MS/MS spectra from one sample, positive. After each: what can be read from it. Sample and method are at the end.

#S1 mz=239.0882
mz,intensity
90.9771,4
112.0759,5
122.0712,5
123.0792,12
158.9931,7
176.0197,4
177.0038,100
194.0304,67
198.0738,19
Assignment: Unassigned. Retention 76 s.

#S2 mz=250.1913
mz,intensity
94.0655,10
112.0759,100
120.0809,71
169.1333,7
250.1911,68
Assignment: Ion formula C14H24N3O+; adduct and structure open. Retention 83 s.
Annotated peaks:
  94.0655: C6H8N+
  112.0759: C6H10NO+
  120.0809: C8H10N+
  169.1333: C9H17N2O+ loss of C5H7N
  250.1911: C14H24N3O+ (precursor)

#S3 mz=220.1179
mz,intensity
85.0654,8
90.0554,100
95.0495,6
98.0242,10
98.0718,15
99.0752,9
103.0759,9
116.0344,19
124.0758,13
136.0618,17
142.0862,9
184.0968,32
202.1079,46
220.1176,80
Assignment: [M+H]+ of pantothenic acid (C9H17NO5); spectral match. CC(C)(CO)C(O)C(=O)NCCC(=O)O. Belongs to Organooxygen compounds. Retention 87 s.
Annotated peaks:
  85.0654: C5H9O+
  90.0554: C3H8NO2+
  95.0495: C6H7O+
  98.0242: C4H4NO2+
  103.0759: C5H11O2+
  116.0344: C4H6NO3+
  124.0758: C7H10NO+ loss of C2H8O4
  142.0862: C7H12NO2+ loss of C2H6O3
  184.0968: C9H14NO3+ loss of 2 H2O
  202.1079: C9H16NO4+ loss of H2O
  220.1176: C9H18NO5+ (precursor)

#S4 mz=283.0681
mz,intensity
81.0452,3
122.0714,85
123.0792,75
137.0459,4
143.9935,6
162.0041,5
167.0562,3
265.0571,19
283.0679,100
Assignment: Ion C11H15N4OS2+, likely [M+H]+ of C11H14N4OS2; structure open. Retention 90 s.
Annotated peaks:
  122.0714: C6H8N3+
  123.0792: C6H9N3+•
  143.9935: C5H6NS2+
  162.0041: C5H8NOS2+
  265.0571: C11H13N4S2+ loss of H2O
  283.0679: C11H15N4OS2+ (precursor)
Candidates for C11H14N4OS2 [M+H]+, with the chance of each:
  23% Cc1ncc(Cn2c(C)c(CO)sc2=S)c(N)n1 (in silico)
  77% not listed

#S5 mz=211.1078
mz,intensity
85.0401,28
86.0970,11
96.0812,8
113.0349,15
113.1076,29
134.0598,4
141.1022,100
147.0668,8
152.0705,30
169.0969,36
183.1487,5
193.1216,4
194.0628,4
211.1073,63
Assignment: Ion formula C10H15N2O3+; adduct and structure open. Retention 94 s.
Annotated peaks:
  85.0401: C3H5N2O+
  86.0970: C5H12N+
  96.0812: C6H10N+
  113.0349: C4H5N2O2+ loss of C6H10O
  113.1076: C6H13N2+ loss of C4H2O3
  134.0598: C8H8NO+ loss of C2H7NO2
  141.1022: C7H13N2O+ loss of C3H2O2
  152.0705: C8H10NO2+ loss of C2H5NO
  169.0969: C8H13N2O2+ loss of C2H2O
  211.1073: C10H15N2O3+ (precursor)
Candidates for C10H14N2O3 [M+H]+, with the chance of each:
  15% 1-acetyl-3-(2-methylpropylidene)piperazine-2,5-dione, CC(=O)N1CC(=O)NC(=CC(C)C)C1=O
  85% not listed

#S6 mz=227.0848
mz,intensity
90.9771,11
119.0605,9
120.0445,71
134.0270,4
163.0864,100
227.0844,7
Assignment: Ion formula C10H15N2O2S+; adduct and structure open. Likely class: Benzene and substituted derivatives. Retention 108 s.
Annotated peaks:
  119.0605: C7H7N2+
  120.0445: C7H6NO+
  163.0864: C9H11N2O+ loss of CH4OS
  227.0844: C10H15N2O2S+ (precursor)

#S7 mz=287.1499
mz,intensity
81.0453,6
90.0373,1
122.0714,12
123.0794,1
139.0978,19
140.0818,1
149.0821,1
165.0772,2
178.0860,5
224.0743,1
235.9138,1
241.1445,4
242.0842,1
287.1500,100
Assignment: Ion C15H19N4O2+, likely [M+H]+ of C15H18N4O2; structure open. Retention 111 s.
Annotated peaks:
  81.0453: C4H5N2+
  122.0714: C6H8N3+
  139.0978: C6H11N4+
  140.0818: C6H10N3O+
  165.0772: C7H9N4O+
  178.0860: C10H12NO2+
  241.1445: C14H17N4+ loss of CH2O2
  287.1500: C15H19N4O2+ (precursor)
Candidates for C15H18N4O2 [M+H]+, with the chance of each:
  23% Cc1ncc(CNC(=O)C(O)Cc2ccccc2)c(N)n1 (in silico)
  77% not listed

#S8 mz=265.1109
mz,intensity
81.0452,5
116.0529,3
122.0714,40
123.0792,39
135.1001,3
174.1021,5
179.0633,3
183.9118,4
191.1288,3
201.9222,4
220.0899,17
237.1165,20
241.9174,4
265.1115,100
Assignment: Ion formula C12H17N4OS+; adduct and structure open. Retention 121 s.
Annotated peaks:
  81.0452: C4H5N2+
  116.0529: C5H10NS+
  122.0714: C6H8N3+
  123.0792: C6H9N3+•
  174.1021: C10H12N3+ loss of C2H5NOS
  179.0633: C9H11N2S+ loss of C3H6N2O
  191.1288: C10H15N4+ loss of C2H2OS
  220.0899: C11H14N3S+ loss of CH3NO
  237.1165: C11H17N4S+ loss of CO
  265.1115: C12H17N4OS+ (precursor)

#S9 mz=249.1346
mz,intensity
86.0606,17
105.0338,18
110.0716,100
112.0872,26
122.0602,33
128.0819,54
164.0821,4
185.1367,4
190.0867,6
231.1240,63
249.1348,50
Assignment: Ion formula probably C12H17N4O2+. Retention 127 s.
Annotated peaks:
  86.0606: C4H8NO+
  105.0338: C7H5O+
  110.0716: C5H8N3+
  112.0872: C5H10N3+
  122.0602: C7H8NO+
  128.0819: C5H10N3O+
  190.0867: C11H12NO2+ loss of CH5N3
  231.1240: C12H15N4O+ loss of H2O
  249.1348: C12H17N4O2+ (precursor)

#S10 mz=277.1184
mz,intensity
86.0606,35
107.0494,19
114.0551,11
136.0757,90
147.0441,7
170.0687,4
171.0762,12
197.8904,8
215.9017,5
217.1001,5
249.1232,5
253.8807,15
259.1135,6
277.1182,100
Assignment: Ion formula C14H17N2O4+; adduct and structure open. Likely class: Carboxylic acids and derivatives. Retention 128 s.
Annotated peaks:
  86.0606: C4H8NO+
  107.0494: C7H7O+
  114.0551: C5H8NO2+
  136.0757: C8H10NO+
  147.0441: C9H7O2+
  171.0762: C7H11N2O3+
  249.1232: C13H17N2O3+ loss of CO
  277.1182: C14H17N2O4+ (precursor)

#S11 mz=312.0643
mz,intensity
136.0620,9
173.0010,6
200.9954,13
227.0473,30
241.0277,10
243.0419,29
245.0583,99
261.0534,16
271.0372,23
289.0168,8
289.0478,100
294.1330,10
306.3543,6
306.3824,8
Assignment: Unknown. Retention 135 s.

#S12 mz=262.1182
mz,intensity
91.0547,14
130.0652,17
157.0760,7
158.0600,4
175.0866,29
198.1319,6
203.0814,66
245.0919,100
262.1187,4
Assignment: Ion C13H16N3O3+, likely [M+H]+ of C13H15N3O3; structure open. Retention 144 s.
Annotated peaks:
  91.0547: C7H7+
  130.0652: C9H8N+
  157.0760: C10H9N2+
  158.0600: C10H8NO+
  175.0866: C10H11N2O+ loss of C3H5NO2
  203.0814: C11H11N2O2+ loss of C2H5NO
  245.0919: C13H13N2O3+ loss of NH3
  262.1187: C13H16N3O3+ (precursor)
Candidates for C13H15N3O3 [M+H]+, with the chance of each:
  21% 2-[(2S,5S)-5-benzyl-3,6-dioxopiperazin-2-yl]acetamide, NC(=O)CC1NC(=O)C(Cc2ccccc2)NC1=O (in silico)
  79% not listed

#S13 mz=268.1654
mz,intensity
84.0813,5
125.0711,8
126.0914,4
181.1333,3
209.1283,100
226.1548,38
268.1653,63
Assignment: Ion formula C13H22N3O3+; adduct and structure open. Likely class: Carboxylic acids and derivatives. Retention 145 s.
Annotated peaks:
  84.0813: C5H10N+
  125.0711: C6H9N2O+
  126.0914: C7H12NO+
  209.1283: C11H17N2O2+ loss of C2H5NO
  226.1548: C11H20N3O2+ loss of C2H2O
  268.1653: C13H22N3O3+ (precursor)

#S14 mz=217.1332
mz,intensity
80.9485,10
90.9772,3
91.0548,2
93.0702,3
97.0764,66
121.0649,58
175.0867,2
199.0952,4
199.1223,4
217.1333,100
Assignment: Ion formula C13H17N2O+; adduct and structure open. Retention 148 s.
Annotated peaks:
  97.0764: C5H9N2+
  121.0649: C8H9O+ loss of C5H8N2
  199.1223: C13H15N2+ loss of H2O
  217.1333: C13H17N2O+ (precursor)

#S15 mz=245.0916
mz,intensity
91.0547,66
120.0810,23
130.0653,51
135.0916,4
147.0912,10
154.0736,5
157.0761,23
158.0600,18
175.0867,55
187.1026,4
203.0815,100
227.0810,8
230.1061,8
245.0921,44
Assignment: Ion formula C13H13N2O3+; adduct and structure open. Retention 150 s.
Annotated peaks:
  91.0547: C7H7+
  120.0810: C8H10N+
  130.0653: C9H8N+
  147.0912: C9H11N2+ loss of C4H2O3
  157.0761: C10H9N2+ loss of C3H4O3
  158.0600: C10H8NO+ loss of C3H5NO2
  175.0867: C10H11N2O+ loss of C3H2O2
  203.0815: C11H11N2O2+ loss of C2H2O
  227.0810: C13H11N2O2+ loss of H2O
  245.0921: C13H13N2O3+ (precursor)

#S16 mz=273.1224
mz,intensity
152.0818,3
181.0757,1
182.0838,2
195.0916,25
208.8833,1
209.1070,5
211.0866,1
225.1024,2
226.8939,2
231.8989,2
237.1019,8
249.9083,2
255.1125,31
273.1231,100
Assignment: Ion C15H17N2O3+, likely [M+H]+ of C15H16N2O3; structure open. Likely class: Harmala alkaloids. Retention 161 s.
Annotated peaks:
  195.0916: C13H11N2+ loss of C2H6O3
  209.1070: C14H13N2+ loss of CH2O2 + H2O
  211.0866: C13H11N2O+ loss of C2H6O2
  225.1024: C14H13N2O+ loss of CH4O2
  237.1019: C15H13N2O+ loss of 2 H2O
  255.1125: C15H15N2O2+ loss of H2O
  273.1231: C15H17N2O3+ (precursor)
Candidates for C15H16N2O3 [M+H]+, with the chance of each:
  19% OCC(O)C(O)Cc1nccc2c1[nH]c1ccccc12 (in silico)
  4% 4-(9H-Pyrido[3,4-b]indol-1-yl)-1,2,4-butanetriol, OCC(O)CC(O)c1nccc2c1[nH]c1ccccc12
  77% not listed

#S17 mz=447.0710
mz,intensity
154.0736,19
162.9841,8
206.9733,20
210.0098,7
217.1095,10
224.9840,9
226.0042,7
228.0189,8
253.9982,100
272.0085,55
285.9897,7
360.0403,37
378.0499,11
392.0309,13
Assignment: No confident match or formula. Retention 165 s.

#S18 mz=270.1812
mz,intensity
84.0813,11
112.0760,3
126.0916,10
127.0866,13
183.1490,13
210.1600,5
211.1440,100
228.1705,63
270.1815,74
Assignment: Ion C13H24N3O3+, likely [M+H]+ of C13H23N3O3; structure open. Likely class: Carboxylic acids and derivatives. Retention 165 s.
Annotated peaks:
  84.0813: C5H10N+
  126.0916: C7H12NO+
  127.0866: C6H11N2O+
  183.1490: C10H19N2O+ loss of C3H5NO2
  210.1600: C11H20N3O+ loss of C2H4O2
  211.1440: C11H19N2O2+ loss of C2H5NO
  228.1705: C11H22N3O2+ loss of C2H2O
  270.1815: C13H24N3O3+ (precursor)
Candidates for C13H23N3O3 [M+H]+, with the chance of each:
  16% CC(=O)NCCCCC1NC(=O)C(C(C)C)NC1=O (in silico)
  84% not listed

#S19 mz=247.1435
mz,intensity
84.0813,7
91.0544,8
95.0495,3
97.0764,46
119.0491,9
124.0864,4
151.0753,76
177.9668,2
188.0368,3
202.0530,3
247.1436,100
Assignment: Ion formula C14H19N2O2+; adduct and structure open. Retention 167 s.
Annotated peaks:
  84.0813: C5H10N+
  91.0544: C7H7+
  95.0495: C6H7O+
  97.0764: C5H9N2+
  119.0491: C8H7O+
  151.0753: C9H11O2+ loss of C5H8N2
  247.1436: C14H19N2O2+ (precursor)

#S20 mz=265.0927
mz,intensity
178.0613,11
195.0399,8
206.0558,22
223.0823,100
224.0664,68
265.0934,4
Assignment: Precursor ion composition C11H13N4O4+; no structure assigned. Retention 168 s.
Annotated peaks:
  178.0613: C8H8N3O2+ loss of C3H5NO2
  195.0399: C8H7N2O4+ loss of C3H6N2
  206.0558: C9H8N3O3+ loss of C2H5NO
  223.0823: C9H11N4O3+ loss of C2H2O
  224.0664: C9H10N3O4+ loss of C2H3N
  265.0934: C11H13N4O4+ (precursor)

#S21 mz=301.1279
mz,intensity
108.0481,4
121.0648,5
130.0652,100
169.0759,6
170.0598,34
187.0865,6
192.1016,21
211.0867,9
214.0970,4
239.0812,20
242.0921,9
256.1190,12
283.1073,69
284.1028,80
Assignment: No annotation. Retention 168 s.

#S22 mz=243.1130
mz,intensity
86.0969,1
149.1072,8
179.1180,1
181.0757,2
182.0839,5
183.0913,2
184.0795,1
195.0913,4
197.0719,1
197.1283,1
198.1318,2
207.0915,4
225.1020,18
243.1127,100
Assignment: Ion C14H15N2O2+, likely [M+H]+ of C14H14N2O2; structure open. Likely class: Harmala alkaloids. Retention 170 s.
Annotated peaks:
  181.0757: C12H9N2+ loss of C2H6O2
  182.0839: C12H10N2+•
  183.0913: C12H11N2+ loss of C2H4O2
  195.0913: C13H11N2+ loss of CH4O2
  197.0719: C12H9N2O+ loss of C2H6O
  207.0915: C14H11N2+ loss of 2 H2O
  225.1020: C14H13N2O+ loss of H2O
  243.1127: C14H15N2O2+ (precursor)
Candidates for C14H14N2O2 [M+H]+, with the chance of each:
  41% Cordysinin E, OCC(O)Cc1nccc2c1[nH]c1ccccc12
  19% Fusarindole C, OCCC(O)c1nccc2c1[nH]c1ccccc12
  4% 3-(5H-pyrido[4,3-b]indol-7-yl)propane-1,1-diol, OC(O)CCc1ccc2c(c1)[nH]c1ccncc12
  36% not listed

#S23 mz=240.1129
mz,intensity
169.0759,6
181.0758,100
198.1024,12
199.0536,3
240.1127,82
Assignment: Ion C14H14N3O+, likely [M+H]+ of C14H13N3O; structure open. Retention 170 s.
Annotated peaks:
  169.0759: C11H9N2+ loss of C3H5NO
  181.0758: C12H9N2+ loss of C2H5NO
  198.1024: C12H12N3+ loss of C2H2O
  240.1127: C14H14N3O+ (precursor)
Candidates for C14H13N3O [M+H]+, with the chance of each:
  10% CC(=O)NCc1nccc2c1[nH]c1ccccc12 (in silico)
  5% N-(4-quinoxalin-6-ylbut-3-ynyl)acetamide, CC(=O)NCCC#Cc1ccc2nccnc2c1
  4% N-(4-quinoxalin-2-ylbut-3-ynyl)acetamide, CC(=O)NCCC#Cc1cnc2ccccc2n1
  81% not listed

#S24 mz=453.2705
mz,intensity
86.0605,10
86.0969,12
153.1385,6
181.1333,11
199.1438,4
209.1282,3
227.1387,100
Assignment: Ion formula C22H37N4O6+; adduct and structure open. Likely class: Carboxylic acids and derivatives. Retention 172 s.
Annotated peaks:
  86.0605: C4H8NO+
  86.0969: C5H12N+
  153.1385: C9H17N2+
  181.1333: C10H17N2O+
  227.1387: C11H19N2O3+

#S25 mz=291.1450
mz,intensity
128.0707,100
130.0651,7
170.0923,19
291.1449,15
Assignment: Ion formula probably C14H19N4O3+. Retention 172 s.
Annotated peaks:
  128.0707: C6H10NO2+
  130.0651: C9H8N+
  170.0923: C7H12N3O2+
  291.1449: C14H19N4O3+ (precursor)

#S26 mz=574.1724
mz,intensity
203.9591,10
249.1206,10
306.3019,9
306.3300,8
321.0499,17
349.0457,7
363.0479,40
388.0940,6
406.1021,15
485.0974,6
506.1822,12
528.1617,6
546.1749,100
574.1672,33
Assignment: Not annotated. Retention 177 s.

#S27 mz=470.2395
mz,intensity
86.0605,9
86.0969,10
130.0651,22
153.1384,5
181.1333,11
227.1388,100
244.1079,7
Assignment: Ion formula C24H32N5O5+; adduct and structure open. Likely class: Carboxylic acids and derivatives. Retention 177 s.
Annotated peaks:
  86.0605: C4H8NO+
  86.0969: C5H12N+
  130.0651: C9H8N+
  153.1384: C9H17N2+
  181.1333: C10H17N2O+
  227.1388: C11H19N2O3+
  244.1079: C13H14N3O2+

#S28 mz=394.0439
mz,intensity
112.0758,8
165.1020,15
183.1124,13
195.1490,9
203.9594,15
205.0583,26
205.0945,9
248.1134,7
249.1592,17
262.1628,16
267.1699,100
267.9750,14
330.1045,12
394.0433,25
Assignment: Not annotated. Retention 178 s.

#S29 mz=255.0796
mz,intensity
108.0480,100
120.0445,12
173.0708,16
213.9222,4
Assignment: Ion C11H15N2O3S+, likely [M+H]+ of C11H14N2O3S; structure open. Retention 178 s.
Annotated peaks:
  108.0480: C3H10NOS+
  120.0445: C7H6NO+
  173.0708: C10H9N2O+ loss of CH6O2S

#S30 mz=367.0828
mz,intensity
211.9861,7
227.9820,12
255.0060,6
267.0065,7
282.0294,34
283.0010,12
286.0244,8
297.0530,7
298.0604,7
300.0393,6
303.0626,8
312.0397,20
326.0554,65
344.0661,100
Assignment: Unknown. Retention 179 s.

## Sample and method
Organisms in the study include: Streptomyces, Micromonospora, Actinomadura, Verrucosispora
Acquired on: Q Exactive
Study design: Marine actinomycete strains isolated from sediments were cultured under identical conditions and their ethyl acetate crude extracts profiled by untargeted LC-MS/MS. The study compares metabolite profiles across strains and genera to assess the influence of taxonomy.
Sample metadata: strain: PTE-061; extract: ethyl acetate; method: Q Exactive, C18, positive mode; medium: medium A1; material: bacterial culture crude extract; time: 7 days
Dataset: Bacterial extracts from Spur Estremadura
